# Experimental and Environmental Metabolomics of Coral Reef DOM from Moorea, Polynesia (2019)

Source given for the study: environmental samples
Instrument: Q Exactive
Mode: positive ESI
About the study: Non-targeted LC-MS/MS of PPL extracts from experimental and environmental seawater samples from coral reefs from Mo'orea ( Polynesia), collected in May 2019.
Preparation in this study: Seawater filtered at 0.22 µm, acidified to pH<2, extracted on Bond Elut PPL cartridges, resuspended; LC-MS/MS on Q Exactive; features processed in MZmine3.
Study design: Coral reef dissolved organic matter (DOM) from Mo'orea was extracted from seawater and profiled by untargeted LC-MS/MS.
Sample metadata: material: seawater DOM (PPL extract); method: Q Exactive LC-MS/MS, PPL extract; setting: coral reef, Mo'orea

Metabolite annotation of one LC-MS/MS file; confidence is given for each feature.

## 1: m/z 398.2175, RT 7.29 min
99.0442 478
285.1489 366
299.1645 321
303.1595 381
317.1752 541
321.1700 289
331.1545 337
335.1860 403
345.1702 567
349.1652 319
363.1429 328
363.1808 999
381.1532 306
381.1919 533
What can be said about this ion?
C20H32NO7+; most likely C20H28O7 as [M+NH4]+. No structure assigned. Estimated probability 0.96.
Assigned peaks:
381.1919 = C20H29O7+ loss of NH3
363.1808 = C20H27O6+ loss of H2O + NH3
349.1652 = C19H25O6+ loss of CH7NO
345.1702 = C20H25O5+ loss of 2 H2O + NH3
335.1860 = C19H27O5+ loss of CH5NO2
331.1545 = C19H23O5+ loss of CH9NO2
321.1700 = C18H25O5+ loss of C2H7NO2
317.1752 = C19H25O4+ loss of CH7NO3
303.1595 = C18H23O4+ loss of C2H9NO3
299.1645 = C19H23O3+ loss of CH9NO4
285.1489 = C18H21O3+ loss of C2H11NO4
99.0442 = C5H7O2+

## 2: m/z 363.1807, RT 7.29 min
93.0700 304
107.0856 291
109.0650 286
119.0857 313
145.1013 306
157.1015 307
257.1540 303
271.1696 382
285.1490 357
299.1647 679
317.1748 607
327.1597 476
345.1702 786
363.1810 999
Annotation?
The ion is C20H27O6+. Estimated probability 1.00.
Assigned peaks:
363.1810 = C20H27O6+ (precursor)
345.1702 = C20H25O5+ loss of H2O
327.1597 = C20H23O4+ loss of 2 H2O
317.1748 = C19H25O4+ loss of CH2O2
299.1647 = C19H23O3+ loss of CH2O2 + H2O
285.1490 = C18H21O3+ loss of C2H6O3
271.1696 = C18H23O2+ loss of C2H4O4
257.1540 = C17H21O2+ loss of C3H6O4
157.1015 = C12H13+
145.1013 = C11H13+
119.0857 = C9H11+
109.0650 = C7H9O+
107.0856 = C8H11+
93.0700 = C7H9+

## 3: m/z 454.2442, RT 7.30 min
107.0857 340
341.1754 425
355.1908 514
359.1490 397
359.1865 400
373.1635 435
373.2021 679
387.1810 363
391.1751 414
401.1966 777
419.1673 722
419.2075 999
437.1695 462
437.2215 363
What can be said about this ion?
C23H36NO8+; most likely C23H32O8 as [M+NH4]+. No structure assigned. Estimated probability 0.97.
Assigned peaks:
419.2075 = C23H31O7+ loss of H2O + NH3
401.1966 = C23H29O6+ loss of 2 H2O + NH3
391.1751 = C21H27O7+ loss of C2H9NO
387.1810 = C22H27O6+ loss of CH9NO2
373.2021 = C22H29O5+ loss of CH7NO3
359.1865 = C21H27O5+ loss of C2H9NO3
359.1490 = C20H23O6+ loss of C3H13NO2
355.1908 = C22H27O4+ loss of CH9NO4
341.1754 = C21H25O4+ loss of C2H11NO4
107.0857 = C8H11+

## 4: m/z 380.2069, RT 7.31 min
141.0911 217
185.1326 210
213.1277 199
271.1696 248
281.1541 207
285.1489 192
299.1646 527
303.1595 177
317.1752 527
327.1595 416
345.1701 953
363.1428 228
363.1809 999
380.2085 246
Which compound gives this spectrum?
C20H30NO6+; most likely C20H26O6 as [M+NH4]+. No structure assigned. Estimated probability 0.97.
Assigned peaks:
380.2085 = C20H30NO6+ (precursor)
363.1809 = C20H27O6+ loss of NH3
345.1701 = C20H25O5+ loss of H2O + NH3
327.1595 = C20H23O4+ loss of 2 H2O + NH3
317.1752 = C19H25O4+ loss of CH5NO2
303.1595 = C18H23O4+ loss of C2H7NO2
299.1646 = C19H23O3+ loss of CH7NO3
285.1489 = C18H21O3+ loss of C2H9NO3
281.1541 = C19H21O2+ loss of CH9NO4
271.1696 = C18H23O2+ loss of C2H7NO4
213.1277 = C15H17O+ loss of C5H13NO5
185.1326 = C14H17+ loss of C6H13NO6
141.0911 = C8H13O2+

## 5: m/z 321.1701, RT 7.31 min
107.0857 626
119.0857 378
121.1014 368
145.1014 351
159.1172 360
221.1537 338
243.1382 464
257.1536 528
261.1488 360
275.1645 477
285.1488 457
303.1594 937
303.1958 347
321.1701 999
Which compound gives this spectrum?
The ion is C18H25O5+. Estimated probability 1.00.
Assigned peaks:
321.1701 = C18H25O5+ (precursor)
303.1594 = C18H23O4+ loss of H2O
285.1488 = C18H21O3+ loss of 2 H2O
275.1645 = C17H23O3+ loss of CH2O2
261.1488 = C16H21O3+ loss of C2H4O2
257.1536 = C17H21O2+ loss of CH2O2 + H2O
243.1382 = C16H19O2+ loss of C2H6O3
221.1537 = C14H21O2+ loss of C4H4O3
159.1172 = C12H15+ loss of C6H10O5
145.1014 = C11H13+ loss of C7H12O5
121.1014 = C9H13+
119.0857 = C9H11+
107.0857 = C8H11+

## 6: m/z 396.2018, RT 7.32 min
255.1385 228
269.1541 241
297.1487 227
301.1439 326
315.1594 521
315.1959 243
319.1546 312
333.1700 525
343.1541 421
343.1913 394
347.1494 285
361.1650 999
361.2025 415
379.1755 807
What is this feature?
C20H30NO7+; most likely C20H26O7 as [M+NH4]+. No structure assigned. Estimated probability 0.94.
Assigned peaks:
379.1755 = C20H27O7+ loss of NH3
361.1650 = C20H25O6+ loss of H2O + NH3
347.1494 = C19H23O6+ loss of CH7NO
343.1541 = C20H23O5+ loss of 2 H2O + NH3
333.1700 = C19H25O5+ loss of CH5NO2
319.1546 = C18H23O5+ loss of C2H7NO2
315.1594 = C19H23O4+ loss of CH7NO3
301.1439 = C18H21O4+ loss of C2H9NO3
297.1487 = C19H21O3+ loss of CH9NO4
269.1541 = C18H21O2+ loss of C2H9NO5
255.1385 = C17H19O2+ loss of C3H11NO5

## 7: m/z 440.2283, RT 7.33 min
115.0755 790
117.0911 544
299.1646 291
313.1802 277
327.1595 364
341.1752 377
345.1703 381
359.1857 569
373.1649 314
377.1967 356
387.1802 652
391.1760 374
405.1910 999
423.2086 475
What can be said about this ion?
C22H34NO8+; most likely C22H30O8 as [M+NH4]+. No structure assigned. Estimated probability 0.99.
Assigned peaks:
405.1910 = C22H29O7+ loss of H2O + NH3
391.1760 = C21H27O7+ loss of CH7NO
387.1802 = C22H27O6+ loss of 2 H2O + NH3
377.1967 = C21H29O6+ loss of CH5NO2
373.1649 = C21H25O6+ loss of CH9NO2
359.1857 = C21H27O5+ loss of CH7NO3
345.1703 = C20H25O5+ loss of C2H9NO3
341.1752 = C21H25O4+ loss of CH9NO4
327.1595 = C20H23O4+ loss of C2H11NO4
313.1802 = C20H25O3+ loss of C2H9NO5
299.1646 = C19H23O3+ loss of C3H11NO5
117.0911 = C6H13O2+
115.0755 = C6H11O2+

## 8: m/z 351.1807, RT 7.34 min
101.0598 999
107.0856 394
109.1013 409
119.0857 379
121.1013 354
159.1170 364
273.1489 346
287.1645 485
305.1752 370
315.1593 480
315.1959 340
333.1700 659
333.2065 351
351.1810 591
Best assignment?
The ion is C19H27O6+. Estimated probability 1.00.
Assigned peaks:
351.1810 = C19H27O6+ (precursor)
333.1700 = C19H25O5+ loss of H2O
315.1593 = C19H23O4+ loss of 2 H2O
305.1752 = C18H25O4+ loss of CH2O2
287.1645 = C18H23O3+ loss of CH2O2 + H2O
273.1489 = C17H21O3+ loss of C2H6O3
159.1170 = C12H15+ loss of C7H12O6
121.1013 = C9H13+
119.0857 = C9H11+
109.1013 = C8H13+
107.0856 = C8H11+
101.0598 = C5H9O2+

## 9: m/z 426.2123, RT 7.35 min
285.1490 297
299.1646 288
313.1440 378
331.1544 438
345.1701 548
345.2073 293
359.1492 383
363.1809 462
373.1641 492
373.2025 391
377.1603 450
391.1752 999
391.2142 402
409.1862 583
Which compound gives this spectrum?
C21H32NO8+; most likely C21H28O8 as [M+NH4]+. No structure assigned. Estimated probability 0.99.
Assigned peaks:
409.1862 = C21H29O8+ loss of NH3
391.1752 = C21H27O7+ loss of H2O + NH3
377.1603 = C20H25O7+ loss of CH7NO
373.1641 = C21H25O6+ loss of 2 H2O + NH3
363.1809 = C20H27O6+ loss of CH5NO2
359.1492 = C20H23O6+ loss of CH9NO2
345.1701 = C20H25O5+ loss of CH7NO3
331.1544 = C19H23O5+ loss of C2H9NO3
313.1440 = C19H21O4+ loss of C2H11NO4
299.1646 = C19H23O3+ loss of C2H9NO5
285.1490 = C18H21O3+ loss of C3H11NO5

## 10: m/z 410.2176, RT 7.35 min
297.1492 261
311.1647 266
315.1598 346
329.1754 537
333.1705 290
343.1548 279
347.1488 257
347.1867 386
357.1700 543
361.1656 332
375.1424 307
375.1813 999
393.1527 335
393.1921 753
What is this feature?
C21H32NO7+; most likely C21H28O7 as [M+NH4]+. No structure assigned. Estimated probability 0.96.
Assigned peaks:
393.1921 = C21H29O7+ loss of NH3
375.1813 = C21H27O6+ loss of H2O + NH3
361.1656 = C20H25O6+ loss of CH7NO
357.1700 = C21H25O5+ loss of 2 H2O + NH3
347.1867 = C20H27O5+ loss of CH5NO2
347.1488 = C19H23O6+ loss of C2H9NO
343.1548 = C20H23O5+ loss of CH9NO2
333.1705 = C19H25O5+ loss of C2H7NO2
329.1754 = C20H25O4+ loss of CH7NO3
315.1598 = C19H23O4+ loss of C2H9NO3
311.1647 = C20H23O3+ loss of CH9NO4
297.1492 = C19H21O3+ loss of C2H11NO4

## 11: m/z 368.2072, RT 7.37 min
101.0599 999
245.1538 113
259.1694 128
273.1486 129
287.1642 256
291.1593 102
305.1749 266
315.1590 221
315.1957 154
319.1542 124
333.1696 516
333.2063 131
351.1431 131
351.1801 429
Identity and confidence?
C19H30NO6+; most likely C19H26O6 as [M+NH4]+. No structure assigned. Estimated probability 0.99.
Assigned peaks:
351.1801 = C19H27O6+ loss of NH3
333.1696 = C19H25O5+ loss of H2O + NH3
319.1542 = C18H23O5+ loss of CH7NO
315.1590 = C19H23O4+ loss of 2 H2O + NH3
305.1749 = C18H25O4+ loss of CH5NO2
291.1593 = C17H23O4+ loss of C2H7NO2
287.1642 = C18H23O3+ loss of CH7NO3
273.1486 = C17H21O3+ loss of C2H9NO3
259.1694 = C17H23O2+ loss of C2H7NO4
245.1538 = C16H21O2+ loss of C3H9NO4
101.0599 = C5H9O2+

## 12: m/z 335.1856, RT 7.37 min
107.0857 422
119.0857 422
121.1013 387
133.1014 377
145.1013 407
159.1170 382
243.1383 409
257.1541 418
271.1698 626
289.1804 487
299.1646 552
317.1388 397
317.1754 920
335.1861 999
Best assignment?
The ion is C19H27O5+. Estimated probability 1.00.
Assigned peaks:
335.1861 = C19H27O5+ (precursor)
317.1754 = C19H25O4+ loss of H2O
299.1646 = C19H23O3+ loss of 2 H2O
289.1804 = C18H25O3+ loss of CH2O2
271.1698 = C18H23O2+ loss of CH2O2 + H2O
257.1541 = C17H21O2+ loss of C2H6O3
243.1383 = C16H19O2+ loss of C3H8O3
159.1170 = C12H15+ loss of C7H12O5
145.1013 = C11H13+ loss of C8H14O5
133.1014 = C10H13+
121.1013 = C9H13+
119.0857 = C9H11+
107.0857 = C8H11+

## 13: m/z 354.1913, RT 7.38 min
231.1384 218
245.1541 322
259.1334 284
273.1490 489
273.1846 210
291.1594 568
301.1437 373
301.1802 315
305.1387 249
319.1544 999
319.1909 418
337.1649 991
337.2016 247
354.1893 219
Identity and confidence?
C18H28NO6+; most likely C18H24O6 as [M+NH4]+. No structure assigned. Estimated probability 0.96.
Assigned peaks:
354.1893 = C18H28NO6+ (precursor)
337.1649 = C18H25O6+ loss of NH3
319.1544 = C18H23O5+ loss of H2O + NH3
305.1387 = C17H21O5+ loss of CH7NO
301.1437 = C18H21O4+ loss of 2 H2O + NH3
291.1594 = C17H23O4+ loss of CH5NO2
273.1490 = C17H21O3+ loss of CH7NO3
259.1334 = C16H19O3+ loss of C2H9NO3
245.1541 = C16H21O2+ loss of C2H7NO4
231.1384 = C15H19O2+ loss of C3H9NO4

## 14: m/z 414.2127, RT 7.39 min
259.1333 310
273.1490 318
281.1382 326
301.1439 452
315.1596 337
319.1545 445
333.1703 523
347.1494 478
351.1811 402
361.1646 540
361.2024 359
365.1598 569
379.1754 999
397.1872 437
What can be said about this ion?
C20H32NO8+; most likely C20H28O8 as [M+NH4]+. No structure assigned. Estimated probability 0.98.
Assigned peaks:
397.1872 = C20H29O8+ loss of NH3
379.1754 = C20H27O7+ loss of H2O + NH3
365.1598 = C19H25O7+ loss of CH7NO
361.1646 = C20H25O6+ loss of 2 H2O + NH3
351.1811 = C19H27O6+ loss of CH5NO2
347.1494 = C19H23O6+ loss of CH9NO2
333.1703 = C19H25O5+ loss of CH7NO3
319.1545 = C18H23O5+ loss of C2H9NO3
315.1596 = C19H23O4+ loss of CH9NO4
301.1439 = C18H21O4+ loss of C2H11NO4
281.1382 = C15H21O5+ loss of C5H11NO3
273.1490 = C17H21O3+ loss of C3H11NO5

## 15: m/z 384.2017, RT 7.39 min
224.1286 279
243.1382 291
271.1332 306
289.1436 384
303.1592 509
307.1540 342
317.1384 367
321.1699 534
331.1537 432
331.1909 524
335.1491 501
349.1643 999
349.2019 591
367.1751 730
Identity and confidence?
The ion is C19H30NO7+. Estimated probability 1.00.
Assigned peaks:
367.1751 = C19H27O7+ loss of NH3
349.1643 = C19H25O6+ loss of H2O + NH3
335.1491 = C18H23O6+ loss of CH7NO
331.1537 = C19H23O5+ loss of 2 H2O + NH3
321.1699 = C18H25O5+ loss of CH5NO2
317.1384 = C18H21O5+ loss of CH9NO2
307.1540 = C17H23O5+ loss of C2H7NO2
303.1592 = C18H23O4+ loss of CH7NO3
289.1436 = C17H21O4+ loss of C2H9NO3
271.1332 = C17H19O3+ loss of C2H11NO4
243.1382 = C16H19O2+ loss of C3H11NO5
224.1286 = C12H18NO3+ loss of C7H12O4

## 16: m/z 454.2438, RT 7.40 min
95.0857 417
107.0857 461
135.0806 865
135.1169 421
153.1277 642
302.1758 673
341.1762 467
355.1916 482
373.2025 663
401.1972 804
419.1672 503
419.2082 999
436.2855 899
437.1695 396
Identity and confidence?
The ion is C23H36NO8+. Estimated probability 1.00.
Assigned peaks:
419.2082 = C23H31O7+ loss of H2O + NH3
401.1972 = C23H29O6+ loss of 2 H2O + NH3
373.2025 = C22H29O5+ loss of CH7NO3
355.1916 = C22H27O4+ loss of CH9NO4
341.1762 = C21H25O4+ loss of C2H11NO4
302.1758 = C18H24NO3+ loss of C5H12O5
153.1277 = C10H17O+
135.1169 = C10H15+
135.0806 = C9H11O+
107.0857 = C8H11+
95.0857 = C7H11+

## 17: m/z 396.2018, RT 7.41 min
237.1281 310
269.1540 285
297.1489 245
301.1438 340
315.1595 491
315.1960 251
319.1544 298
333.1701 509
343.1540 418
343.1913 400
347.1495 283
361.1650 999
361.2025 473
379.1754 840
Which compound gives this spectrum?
C20H30NO7+; most likely C20H26O7 as [M+NH4]+. No structure assigned. Estimated probability 0.99.
Assigned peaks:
379.1754 = C20H27O7+ loss of NH3
361.1650 = C20H25O6+ loss of H2O + NH3
347.1495 = C19H23O6+ loss of CH7NO
343.1540 = C20H23O5+ loss of 2 H2O + NH3
333.1701 = C19H25O5+ loss of CH5NO2
319.1544 = C18H23O5+ loss of C2H7NO2
315.1595 = C19H23O4+ loss of CH7NO3
301.1438 = C18H21O4+ loss of C2H9NO3
297.1489 = C19H21O3+ loss of CH9NO4
269.1540 = C18H21O2+ loss of C2H9NO5
237.1281 = C17H17O+ loss of C3H13NO6

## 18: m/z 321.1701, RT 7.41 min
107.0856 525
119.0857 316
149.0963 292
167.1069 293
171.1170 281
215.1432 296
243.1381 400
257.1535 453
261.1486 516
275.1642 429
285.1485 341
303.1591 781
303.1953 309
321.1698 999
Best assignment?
The ion is C18H25O5+. Estimated probability 1.00.
Assigned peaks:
321.1698 = C18H25O5+ (precursor)
303.1591 = C18H23O4+ loss of H2O
285.1485 = C18H21O3+ loss of 2 H2O
275.1642 = C17H23O3+ loss of CH2O2
261.1486 = C16H21O3+ loss of C2H4O2
257.1535 = C17H21O2+ loss of CH2O2 + H2O
243.1381 = C16H19O2+ loss of C2H6O3
215.1432 = C15H19O+ loss of C3H6O4
171.1170 = C13H15+ loss of C5H10O5
167.1069 = C10H15O2+ loss of C8H10O3
149.0963 = C10H13O+ loss of C8H12O4
119.0857 = C9H11+
107.0856 = C8H11+

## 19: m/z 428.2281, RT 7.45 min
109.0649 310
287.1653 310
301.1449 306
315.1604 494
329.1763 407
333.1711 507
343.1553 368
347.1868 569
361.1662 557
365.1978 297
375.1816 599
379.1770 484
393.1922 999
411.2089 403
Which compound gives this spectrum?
C21H34NO8+; most likely C21H30O8 as [M+NH4]+. No structure assigned. Estimated probability 0.98.
Assigned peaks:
393.1922 = C21H29O7+ loss of H2O + NH3
375.1816 = C21H27O6+ loss of 2 H2O + NH3
361.1662 = C20H25O6+ loss of CH9NO2
347.1868 = C20H27O5+ loss of CH7NO3
343.1553 = C20H23O5+ loss of CH11NO3
333.1711 = C19H25O5+ loss of C2H9NO3
315.1604 = C19H23O4+ loss of C2H11NO4
287.1653 = C18H23O3+ loss of C3H11NO5
109.0649 = C7H9O+

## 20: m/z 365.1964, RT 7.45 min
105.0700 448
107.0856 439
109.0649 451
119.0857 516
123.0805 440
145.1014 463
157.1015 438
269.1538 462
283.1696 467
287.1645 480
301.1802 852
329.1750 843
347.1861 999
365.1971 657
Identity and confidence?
The ion is C20H29O6+. Estimated probability 1.00.
Assigned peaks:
365.1971 = C20H29O6+ (precursor)
347.1861 = C20H27O5+ loss of H2O
329.1750 = C20H25O4+ loss of 2 H2O
301.1802 = C19H25O3+ loss of CH2O2 + H2O
287.1645 = C18H23O3+ loss of C2H6O3
283.1696 = C19H23O2+ loss of CH6O4
269.1538 = C18H21O2+ loss of C2H8O4
157.1015 = C12H13+
145.1014 = C11H13+
123.0805 = C8H11O+
119.0857 = C9H11+
109.0649 = C7H9O+
107.0856 = C8H11+
105.0700 = C8H9+

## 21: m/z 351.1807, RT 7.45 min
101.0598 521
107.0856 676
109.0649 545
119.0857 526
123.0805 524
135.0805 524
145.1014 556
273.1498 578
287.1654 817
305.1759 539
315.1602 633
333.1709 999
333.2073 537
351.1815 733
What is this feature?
The ion is C19H27O6+. Estimated probability 1.00.
Assigned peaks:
351.1815 = C19H27O6+ (precursor)
333.1709 = C19H25O5+ loss of H2O
315.1602 = C19H23O4+ loss of 2 H2O
305.1759 = C18H25O4+ loss of CH2O2
287.1654 = C18H23O3+ loss of CH2O2 + H2O
273.1498 = C17H21O3+ loss of C2H6O3
145.1014 = C11H13+
135.0805 = C9H11O+
123.0805 = C8H11O+
119.0857 = C9H11+
109.0649 = C7H9O+
107.0856 = C8H11+
101.0598 = C5H9O2+

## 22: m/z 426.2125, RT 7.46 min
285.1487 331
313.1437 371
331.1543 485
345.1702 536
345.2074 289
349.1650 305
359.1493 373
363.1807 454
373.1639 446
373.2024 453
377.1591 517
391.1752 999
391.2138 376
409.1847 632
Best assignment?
C21H32NO8+; most likely C21H28O8 as [M+NH4]+. No structure assigned. Estimated probability 0.98.
Assigned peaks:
391.1752 = C21H27O7+ loss of H2O + NH3
377.1591 = C20H25O7+ loss of CH7NO
373.1639 = C21H25O6+ loss of 2 H2O + NH3
363.1807 = C20H27O6+ loss of CH5NO2
359.1493 = C20H23O6+ loss of CH9NO2
349.1650 = C19H25O6+ loss of C2H7NO2
345.1702 = C20H25O5+ loss of CH7NO3
331.1543 = C19H23O5+ loss of C2H9NO3
313.1437 = C19H21O4+ loss of C2H11NO4
285.1487 = C18H21O3+ loss of C3H11NO5

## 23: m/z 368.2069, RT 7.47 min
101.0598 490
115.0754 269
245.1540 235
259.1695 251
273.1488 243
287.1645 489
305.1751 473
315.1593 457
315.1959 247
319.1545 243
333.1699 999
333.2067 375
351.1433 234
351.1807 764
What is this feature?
C19H30NO6+; most likely C19H26O6 as [M+NH4]+. No structure assigned. Estimated probability 0.99.
Assigned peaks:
351.1807 = C19H27O6+ loss of NH3
333.1699 = C19H25O5+ loss of H2O + NH3
319.1545 = C18H23O5+ loss of CH7NO
315.1593 = C19H23O4+ loss of 2 H2O + NH3
305.1751 = C18H25O4+ loss of CH5NO2
287.1645 = C18H23O3+ loss of CH7NO3
273.1488 = C17H21O3+ loss of C2H9NO3
259.1695 = C17H23O2+ loss of C2H7NO4
245.1540 = C16H21O2+ loss of C3H9NO4
115.0754 = C6H11O2+
101.0598 = C5H9O2+

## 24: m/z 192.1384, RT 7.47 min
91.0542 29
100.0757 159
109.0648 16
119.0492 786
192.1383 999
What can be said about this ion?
DEET, CCN(CC)C(=O)c1cccc(C)c1 or a close isomer (C12H17NO, [M+H]+). Class: Benzene and substituted derivatives. Estimated probability 0.94.
Assigned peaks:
192.1383 = C12H18NO+ (precursor)
119.0492 = C8H7O+ loss of C4H11N
100.0757 = C5H10NO+ loss of C7H8
Candidates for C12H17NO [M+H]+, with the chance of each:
DEET, CCN(CC)C(=O)c1cccc(C)c1 0.47
other 0.53

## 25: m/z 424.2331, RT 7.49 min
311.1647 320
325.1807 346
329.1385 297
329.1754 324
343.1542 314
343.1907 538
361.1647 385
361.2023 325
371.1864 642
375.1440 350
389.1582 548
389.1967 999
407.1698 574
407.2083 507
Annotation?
C22H34NO7+; most likely C22H30O7 as [M+NH4]+. No structure assigned. Estimated probability 0.97.
Assigned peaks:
407.2083 = C22H31O7+ loss of NH3
389.1967 = C22H29O6+ loss of H2O + NH3
371.1864 = C22H27O5+ loss of 2 H2O + NH3
361.2023 = C21H29O5+ loss of CH5NO2
361.1647 = C20H25O6+ loss of C2H9NO
343.1907 = C21H27O4+ loss of CH7NO3
343.1542 = C20H23O5+ loss of C2H11NO2
329.1754 = C20H25O4+ loss of C2H9NO3
329.1385 = C19H21O5+ loss of C3H13NO2
325.1807 = C21H25O3+ loss of CH9NO4
311.1647 = C20H23O3+ loss of C2H11NO4

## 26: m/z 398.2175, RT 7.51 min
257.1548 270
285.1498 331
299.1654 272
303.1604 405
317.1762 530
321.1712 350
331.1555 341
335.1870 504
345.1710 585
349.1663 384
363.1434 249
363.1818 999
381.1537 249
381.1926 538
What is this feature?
C20H32NO7+; most likely C20H28O7 as [M+NH4]+. No structure assigned. Estimated probability 0.95.
Assigned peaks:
363.1818 = C20H27O6+ loss of H2O + NH3
345.1710 = C20H25O5+ loss of 2 H2O + NH3
331.1555 = C19H23O5+ loss of CH9NO2
303.1604 = C18H23O4+ loss of C2H9NO3
299.1654 = C19H23O3+ loss of CH9NO4
285.1498 = C18H21O3+ loss of C2H11NO4
257.1548 = C17H21O2+ loss of C3H11NO5

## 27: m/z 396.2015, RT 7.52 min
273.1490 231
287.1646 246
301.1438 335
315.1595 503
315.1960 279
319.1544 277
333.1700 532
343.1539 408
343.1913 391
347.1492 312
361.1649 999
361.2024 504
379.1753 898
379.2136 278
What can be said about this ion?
The ion is C20H30NO7+. Estimated probability 1.00.
Assigned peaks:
379.1753 = C20H27O7+ loss of NH3
361.1649 = C20H25O6+ loss of H2O + NH3
347.1492 = C19H23O6+ loss of CH7NO
343.1539 = C20H23O5+ loss of 2 H2O + NH3
333.1700 = C19H25O5+ loss of CH5NO2
319.1544 = C18H23O5+ loss of C2H7NO2
315.1595 = C19H23O4+ loss of CH7NO3
301.1438 = C18H21O4+ loss of C2H9NO3
287.1646 = C18H23O3+ loss of C2H7NO4
273.1490 = C17H21O3+ loss of C3H9NO4

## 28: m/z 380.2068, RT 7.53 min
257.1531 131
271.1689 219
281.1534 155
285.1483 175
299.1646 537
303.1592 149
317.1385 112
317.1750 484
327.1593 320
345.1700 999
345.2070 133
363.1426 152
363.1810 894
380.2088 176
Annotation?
C20H30NO6+; most likely C20H26O6 as [M+NH4]+. No structure assigned. Estimated probability 0.99.
Assigned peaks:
380.2088 = C20H30NO6+ (precursor)
363.1810 = C20H27O6+ loss of NH3
345.1700 = C20H25O5+ loss of H2O + NH3
327.1593 = C20H23O4+ loss of 2 H2O + NH3
317.1750 = C19H25O4+ loss of CH5NO2
317.1385 = C18H21O5+ loss of C2H9NO
303.1592 = C18H23O4+ loss of C2H7NO2
299.1646 = C19H23O3+ loss of CH7NO3
285.1483 = C18H21O3+ loss of C2H9NO3
281.1534 = C19H21O2+ loss of CH9NO4
271.1689 = C18H23O2+ loss of C2H7NO4
257.1531 = C17H21O2+ loss of C3H9NO4

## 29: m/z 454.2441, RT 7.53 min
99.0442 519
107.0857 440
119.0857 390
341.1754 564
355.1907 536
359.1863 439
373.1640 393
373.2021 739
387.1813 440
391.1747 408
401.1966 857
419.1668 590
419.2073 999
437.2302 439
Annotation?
C23H36NO8+; most likely C23H32O8 as [M+NH4]+. No structure assigned. Estimated probability 0.96.
Assigned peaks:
419.2073 = C23H31O7+ loss of H2O + NH3
401.1966 = C23H29O6+ loss of 2 H2O + NH3
391.1747 = C21H27O7+ loss of C2H9NO
387.1813 = C22H27O6+ loss of CH9NO2
373.2021 = C22H29O5+ loss of CH7NO3
373.1640 = C21H25O6+ loss of C2H11NO2
359.1863 = C21H27O5+ loss of C2H9NO3
355.1907 = C22H27O4+ loss of CH9NO4
341.1754 = C21H25O4+ loss of C2H11NO4
119.0857 = C9H11+
107.0857 = C8H11+
99.0442 = C5H7O2+

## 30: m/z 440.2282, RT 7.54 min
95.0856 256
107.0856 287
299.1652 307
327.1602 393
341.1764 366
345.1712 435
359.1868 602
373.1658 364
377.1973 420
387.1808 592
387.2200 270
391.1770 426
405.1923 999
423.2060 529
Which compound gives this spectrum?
C22H34NO8+; most likely C22H30O8 as [M+NH4]+. No structure assigned. Estimated probability 0.98.
Assigned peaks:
405.1923 = C22H29O7+ loss of H2O + NH3
387.1808 = C22H27O6+ loss of 2 H2O + NH3
377.1973 = C21H29O6+ loss of CH5NO2
373.1658 = C21H25O6+ loss of CH9NO2
359.1868 = C21H27O5+ loss of CH7NO3
345.1712 = C20H25O5+ loss of C2H9NO3
327.1602 = C20H23O4+ loss of C2H11NO4
299.1652 = C19H23O3+ loss of C3H11NO5
107.0856 = C8H11+
95.0856 = C7H11+

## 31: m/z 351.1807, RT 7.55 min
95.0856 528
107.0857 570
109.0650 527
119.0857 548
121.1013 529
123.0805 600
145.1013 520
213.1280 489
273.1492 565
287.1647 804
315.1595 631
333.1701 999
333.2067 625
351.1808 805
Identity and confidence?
The ion is C19H27O6+. Estimated probability 1.00.
Assigned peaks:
351.1808 = C19H27O6+ (precursor)
333.1701 = C19H25O5+ loss of H2O
315.1595 = C19H23O4+ loss of 2 H2O
287.1647 = C18H23O3+ loss of CH2O2 + H2O
273.1492 = C17H21O3+ loss of C2H6O3
213.1280 = C15H17O+ loss of C4H10O5
145.1013 = C11H13+
123.0805 = C8H11O+
121.1013 = C9H13+
119.0857 = C9H11+
109.0650 = C7H9O+
107.0857 = C8H11+
95.0856 = C7H11+

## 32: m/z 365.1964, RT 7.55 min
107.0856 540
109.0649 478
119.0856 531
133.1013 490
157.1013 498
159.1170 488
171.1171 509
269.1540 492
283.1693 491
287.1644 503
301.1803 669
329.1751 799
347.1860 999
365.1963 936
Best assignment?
The ion is C20H29O6+. Estimated probability 1.00.
Assigned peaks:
365.1963 = C20H29O6+ (precursor)
347.1860 = C20H27O5+ loss of H2O
329.1751 = C20H25O4+ loss of 2 H2O
301.1803 = C19H25O3+ loss of CH2O2 + H2O
287.1644 = C18H23O3+ loss of C2H6O3
283.1693 = C19H23O2+ loss of CH6O4
269.1540 = C18H21O2+ loss of C2H8O4
171.1171 = C13H15+ loss of C7H14O6
159.1170 = C12H15+
157.1013 = C12H13+
133.1013 = C10H13+
119.0856 = C9H11+
109.0649 = C7H9O+
107.0856 = C8H11+

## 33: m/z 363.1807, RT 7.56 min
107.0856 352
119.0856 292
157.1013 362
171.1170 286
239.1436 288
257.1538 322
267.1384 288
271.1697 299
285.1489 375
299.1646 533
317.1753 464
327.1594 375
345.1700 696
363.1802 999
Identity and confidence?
The ion is C20H27O6+. Estimated probability 1.00.
Assigned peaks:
363.1802 = C20H27O6+ (precursor)
345.1700 = C20H25O5+ loss of H2O
327.1594 = C20H23O4+ loss of 2 H2O
317.1753 = C19H25O4+ loss of CH2O2
299.1646 = C19H23O3+ loss of CH2O2 + H2O
285.1489 = C18H21O3+ loss of C2H6O3
271.1697 = C18H23O2+ loss of C2H4O4
267.1384 = C18H19O2+ loss of C2H8O4
257.1538 = C17H21O2+ loss of C3H6O4
239.1436 = C17H19O+ loss of C3H8O5
171.1170 = C13H15+ loss of C7H12O6
157.1013 = C12H13+
119.0856 = C9H11+
107.0856 = C8H11+
